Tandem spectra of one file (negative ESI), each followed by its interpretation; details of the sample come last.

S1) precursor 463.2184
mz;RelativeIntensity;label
283.2637;999;
59.0138;560;C2H3O2-
87.0091;304;C3H3O3-
71.1047;211;
Annotation?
Composition C21H35O11-; not identified further. Another ion of the same compound would help confirm this. Confidence 0.95. tR 5.8 min. Energy setting: 30.

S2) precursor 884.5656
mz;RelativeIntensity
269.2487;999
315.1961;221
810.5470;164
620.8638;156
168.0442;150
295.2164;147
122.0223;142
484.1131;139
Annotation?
Not annotated. tR 5.9 min. Energy setting: 30.

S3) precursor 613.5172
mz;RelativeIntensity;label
295.2646;999;C19H35O2-
283.2650;816;C18H35O2-
613.5156;699;C38H70NaO4- precursor
98.9854;364;
Identity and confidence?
Composition C38H70NaO4-; not identified further. Another ion of the same compound would help confirm this. Confidence 0.92. tR 5.9 min. Energy setting: 30.

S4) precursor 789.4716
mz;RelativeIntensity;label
301.2179;999;C20H29O2-
277.2173;699;C18H29O2-
789.4689;302;C44H70O10P- precursor
257.2276;253;C19H29-
126.9716;123;
505.2550;119;
152.9964;110;C3H6O5P-
380.1653;110;
Which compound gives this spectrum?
Lipid: PG 18:3_20:5 (C44H71O10P, [M-H]-). tR 5.9 min. Energy setting: 30.

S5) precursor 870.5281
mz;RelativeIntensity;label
301.2174;999;C20H29O2-
287.2018;995;C19H27O2-
796.4925;265;C46H71NO8P- loss of C3H6O2
243.2119;225;C18H27-
257.2274;193;C19H29-
168.0431;104;C4H11NO4P-
224.0695;80;C7H15NO5P-
526.2937;78;C27H45NO7P-
512.2780;76;C26H43NO7P-
302.2209;62;
Identity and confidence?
Level 3: PC 19:5_20:5 | C47H74NO8P | [M+CH3COO]-. tR 6.0 min. Energy setting: 30.

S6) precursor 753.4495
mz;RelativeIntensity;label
301.2174;999;C20H29O2-
257.2277;259;C19H29-
110.9851;96;
469.2371;76;C24H38O7P-
167.0115;75;C4H8O5P-
302.2206;67;
203.1807;47;C15H23-
258.2309;19;
78.9591;19;
301.1728;18;
Best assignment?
[M-H]- of *OCC(COP(=O)(O)OC)O* with * = 2 chains, 40:10 in total, C44H67O8P; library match, given at the level the spectrum supports. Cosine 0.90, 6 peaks. tR 6.0 min. Energy setting: 30.

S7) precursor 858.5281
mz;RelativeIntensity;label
301.2173;999;C20H29O2-
275.2017;852;C18H27O2-
784.4956;196;
257.2267;184;C19H29-
168.0433;107;C4H11NO4P-
500.2796;90;C25H43NO7P-
231.2129;47;
224.0696;44;C7H15NO5P-
276.2062;42;
526.2952;39;
Best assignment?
Head-group and chain ions give phosphatidylcholine: PC 18:4_20:5, C46H74NO8P, [M+CH3COO]-. tR 6.2 min. Energy setting: 30.

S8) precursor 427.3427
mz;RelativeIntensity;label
75.0085;999;C2H3O3-
351.3264;455;C23H43O2- loss of C2H4O3
59.0138;215;C2H3O2-
70.8786;181;
427.3464;176;C25H47O5- precursor
377.4633;162;
257.1186;160;
344.9832;154;
311.2011;153;
What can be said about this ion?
Composition C25H47O5-; not identified further. Another ion of the same compound would help confirm this. Confidence 0.94. tR 6.2 min. Energy setting: 30.

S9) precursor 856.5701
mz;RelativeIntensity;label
293.2130;999;C18H29O3-
295.2302;843;C21H29N-•
279.2326;770;C18H31O2-
782.5293;585;
281.2499;481;
295.2644;191;C19H35O2-
192.0475;173;
839.0595;148;
591.8563;135;
Annotation?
Lipid PC 36:4;O (C44H80NO9P, [M+CH3COO]-); chains and positions are not fixed. Confidence 0.94. tR 6.2 min. Energy setting: 30.

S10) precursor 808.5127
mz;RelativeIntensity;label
301.2174;999;C20H29O2-
225.1861;577;C14H25O2-
734.4771;213;C41H69NO8P- loss of C3H6O2
257.2271;116;C19H29-
253.2178;88;C16H29O2-
450.2634;87;C21H41NO7P-
301.2565;84;
267.2366;62;
625.2327;50;
224.0704;49;
What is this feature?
phosphatidylcholine; PC 14:1_20:5; C42H72NO8P; [M+CH3COO]-. tR 6.2 min. Energy setting: 30.

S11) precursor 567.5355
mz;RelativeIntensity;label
283.2643;999;C18H35O2-
284.2654;45;
283.3052;16;
61.9883;16;
283.2349;15;
Identity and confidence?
Composition C36H71O4-; not identified further. Confidence 1.00. tR 6.2 min. Energy setting: 30.

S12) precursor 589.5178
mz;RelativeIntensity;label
283.2644;999;C18H35O2-
589.5190;382;C36H70NaO4- precursor
284.2672;25;
158.9761;24;
283.3055;23;
134.8813;22;
183.9611;22;
97.0661;21;
120.1587;19;
244.2199;18;
Annotation?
Composition C36H70NaO4-; not identified further. Another ion of the same compound would help confirm this. Confidence 0.95. tR 6.2 min. Energy setting: 30.

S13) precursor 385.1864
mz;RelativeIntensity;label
113.0609;999;C6H9O2-
59.0140;959;C2H3O2-
87.0087;414;C3H3O3-
105.0274;396;
Annotation?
Composition C19H29O8-; not identified further. Confidence 0.95. tR 6.3 min. Energy setting: 30.

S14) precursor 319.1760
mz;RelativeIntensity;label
59.0141;999;C2H3O2-
87.0090;254;C3H3O3-
265.2404;233;
259.8636;221;
112.8421;199;
What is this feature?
Composition C15H27O7-; not identified further. Confidence 0.93. tR 6.3 min. Energy setting: 30.

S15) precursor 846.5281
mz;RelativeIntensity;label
263.2018;999;C17H27O2-
301.2169;780;C20H29O2-
277.2177;402;C18H29O2-
287.2014;296;C19H27O2-
772.4900;293;C44H71NO8P- loss of C3H6O2
289.2191;120;
257.2285;107;
243.2129;106;
168.0427;105;C4H11NO4P-
275.2024;103;C18H27O2-
Annotation?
Lipid: PC 37:8 (C45H74NO8P, [M+CH3COO]-). tR 6.3 min. Energy setting: 30.

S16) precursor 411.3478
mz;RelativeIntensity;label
59.0138;999;C2H3O2-
369.3374;669;C23H45O3- loss of C2H2O
411.3481;415;C25H47O4- precursor
128.1603;89;
What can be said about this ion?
Composition C25H47O4-; not identified further. Confidence 0.91. tR 6.3 min. Energy setting: 30.
Structure candidates for C25H48O4 [M-H]-, most likely first: 2-acetyloxy-21-methyldocosanoic acid, CC(=O)OC(CCCCCCCCCCCCCCCCCCC(C)C)C(=O)O 18%; 2-acetyloxytricosanoic acid, CCCCCCCCCCCCCCCCCCCCCC(OC(C)=O)C(=O)O 9%; not listed 73%

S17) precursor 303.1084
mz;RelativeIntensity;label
59.0139;999;C2H3O2-
87.0090;370;C3H3O3-
73.0295;266;C3H5O2-
251.0414;253;
286.3552;248;
What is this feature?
Composition C13H19O8-; not identified further. Confidence 0.97. tR 6.4 min. Energy setting: 30.

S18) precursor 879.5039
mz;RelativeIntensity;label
879.5148;999;
279.2329;420;C18H31O2-
241.0129;397;
301.2161;344;
152.9953;279;C3H6O5P-
141.0166;277;
221.0066;176;C3H10O9P-
281.2473;169;
275.1907;156;
What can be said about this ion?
Level 3: PI 18:2_20:5 | C47H77O13P | [M-H]-. tR 6.4 min. Energy setting: 30.

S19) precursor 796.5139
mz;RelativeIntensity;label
301.2171;999;C20H29O2-
213.1855;633;C13H25O2-
722.4800;250;
275.2031;242;
239.2025;203;C15H27O2-
257.2286;186;
438.2629;149;C20H41NO7P-
723.4794;90;
365.6835;75;
281.2481;73;C18H33O2-
What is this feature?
Head-group and chain ions give phosphatidylcholine: PC 13:0_20:5, C41H72NO8P, [M+CH3COO]-. tR 6.4 min. Energy setting: 30.

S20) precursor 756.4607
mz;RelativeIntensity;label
301.2177;999;C20H29O2-
275.2015;716;C18H27O2-
257.2287;247;
140.0125;177;C2H7NO4P-
302.2235;107;
472.2476;104;C23H39NO7P-
301.2574;102;
281.2504;100;
196.0380;98;C5H11NO5P-
295.2263;87;
Best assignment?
[M-H]- of PE 18:4_20:5, C43H68NO8P (rule-based lipid annotation). tR 6.4 min. Energy setting: 30.

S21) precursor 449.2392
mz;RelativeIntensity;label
59.0141;999;C2H3O2-
113.0612;661;C6H9O2-
87.0092;658;C3H3O3-
61.0933;525;
309.0893;499;
87.9645;470;
101.9724;434;
Best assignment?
Composition C21H37O10-; not identified further. Another ion of the same compound would help confirm this. Confidence 0.94. tR 6.5 min. Energy setting: 30.

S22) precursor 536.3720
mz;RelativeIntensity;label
339.3270;999;C22H43O2-
536.3718;213;C27H55NO7P- precursor
196.0383;104;C5H11NO5P-
340.3313;66;
146.8888;35;
449.9917;34;
489.1264;33;
111.8584;32;
247.7212;28;
Best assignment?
Level 3: LPE 22:0 | C27H56NO7P | [M-H]-. tR 6.5 min. Energy setting: 30.

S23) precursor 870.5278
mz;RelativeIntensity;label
301.2173;999;C20H29O2-
257.2280;249;C19H29-
810.5091;133;C47H73NO8P- loss of C2H4O2
526.2891;110;
301.2561;74;
224.0712;57;C14H10NO2-
239.0346;54;
496.1466;53;
293.2001;51;
What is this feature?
Lipid: PC 20:5_20:5 (C48H76NO8P, [M+HCOO]-). tR 6.5 min. Energy setting: 30.

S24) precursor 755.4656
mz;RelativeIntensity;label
303.2331;999;C20H31O2-
301.2180;405;C20H29O2-
110.9858;100;CH4O4P-
257.2287;86;
304.2386;51;
469.2381;42;
167.0115;36;
572.4883;29;
596.5516;26;
What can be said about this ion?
Ion C44H68O8P-, likely [M-H]- of C44H69O8P; structure open. Likely class: Glycerophospholipids. Confidence 1.00. tR 6.6 min. Energy setting: 30.
Structure candidates for C44H69O8P [M-H]-, most likely first: CCC=CCC=CCC=CCC=CCC=CCCCC(=O)OC(COC(=O)CCCC=CCC=CCC=CCC=CCCCCC)COP(=O)(O)OC (in silico) 15%; not listed 85%

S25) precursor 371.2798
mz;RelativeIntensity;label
59.0138;999;C2H3O2-
87.0090;316;C3H3O3-
353.2729;296;
187.0503;279;
125.0604;264;C7H9O2-
102.9801;256;
279.7810;251;
Which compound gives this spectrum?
Composition C21H39O5-; not identified further. Confidence 0.93. tR 6.7 min. Energy setting: 30.

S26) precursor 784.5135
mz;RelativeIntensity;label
275.2021;999;C18H27O2-
227.2006;519;
710.4752;326;C39H69NO8P- loss of C3H6O2
263.2028;249;
269.2481;199;C17H33O2-
317.2139;182;
277.2176;173;C18H29O2-
113.8485;107;
What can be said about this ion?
PC 14:0_18:4, C40H72NO8P, [M+CH3COO]-; phosphatidylcholine by its class-specific fragments. tR 6.8 min. Energy setting: 30.

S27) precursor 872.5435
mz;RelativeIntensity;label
289.2174;999;C19H29O2-
301.2174;799;C20H29O2-
798.5083;241;C46H73NO8P- loss of C3H6O2
303.2331;159;C20H31O2-
257.2275;148;C19H29-
287.2018;114;C19H27O2-
168.0431;88;C4H11NO4P-
245.2274;78;C18H29-
224.0694;69;C7H15NO5P-
514.2944;62;C26H45NO7P-
What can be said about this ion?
Level 3: PC 19:4_20:5 | C47H76NO8P | [M+CH3COO]-. tR 6.9 min. Energy setting: 30.

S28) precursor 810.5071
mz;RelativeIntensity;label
301.2174;999;C20H29O2-
253.2175;453;C16H29O2-
275.2021;388;C18H27O2-
251.2012;269;C16H27O2-
277.2187;266;
249.1861;245;C16H25O2-
279.2336;210;C18H31O2-
257.2278;185;C19H29-
736.5001;171;
168.0440;109;C4H11NO4P-
Identity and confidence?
Ion C47H73NO8P-, likely [M-H]- of C47H74NO8P; structure open. Likely class: Glycerophospholipids. Confidence 0.97. tR 6.9 min. Energy setting: 30.
Structure candidates for C47H74NO8P [M-H]-, most likely first: CCC=CCC=CCC=CCC=CCC=CCCCC(=O)OCC(COP(=O)(O)OCCN(C)C)OC(=O)CCCC=CCC=CCC=CCC=CCC=CCC 30%; CCC=CCC=CCC=CCC=CCC=CCC=CCCC(=O)OC(COC(=O)CCCCC=CCC=CCC=CCC=CCC)COP(=O)(O)OCCN(C)C 5%; CCC=CCC=CCC=CCC=CCC=CCC=CCCC(=O)OCC(COP(=O)(O)OCCN(C)C)OC(=O)CCCCC=CCC=CCC=CCC=CCC 4%; not listed 61%

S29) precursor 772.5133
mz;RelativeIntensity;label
249.1864;999;C16H25O2-
241.2185;448;
251.2025;390;C16H27O2-
698.4768;338;C38H69NO8P- loss of C3H6O2
239.2017;200;C15H27O2-
500.4902;190;
291.1962;163;C18H27O3-
443.8134;149;
216.7684;148;
134.1073;138;
What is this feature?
Fragments are those of a phosphatidylcholine. Mass fits PC 31:3, C39H72NO8P, as [M+CH3COO]-. tR 6.9 min. Energy setting: 30.

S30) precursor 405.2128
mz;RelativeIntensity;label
59.0139;999;C2H3O2-
99.0448;216;C5H7O2-
73.0294;190;C3H5O2-
372.0989;162;
168.9157;153;
Which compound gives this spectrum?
Composition C19H33O9-; not identified further. Confidence 0.95. tR 7.0 min. Energy setting: 30.

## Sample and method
Mass spectrometer: Thermo Orbitrap ID-X Tribrid
Study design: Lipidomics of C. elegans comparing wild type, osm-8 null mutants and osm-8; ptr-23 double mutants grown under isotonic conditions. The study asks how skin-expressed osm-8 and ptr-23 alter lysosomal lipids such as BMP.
Run details: run type: pooled QC; method: negative mode lipidomics, C18; material: Worms; chromatography: Reversed phase; Thermo Accucore Vanquish C18+ UHPLC (100 x 2.1mm, 1.5um)
Study: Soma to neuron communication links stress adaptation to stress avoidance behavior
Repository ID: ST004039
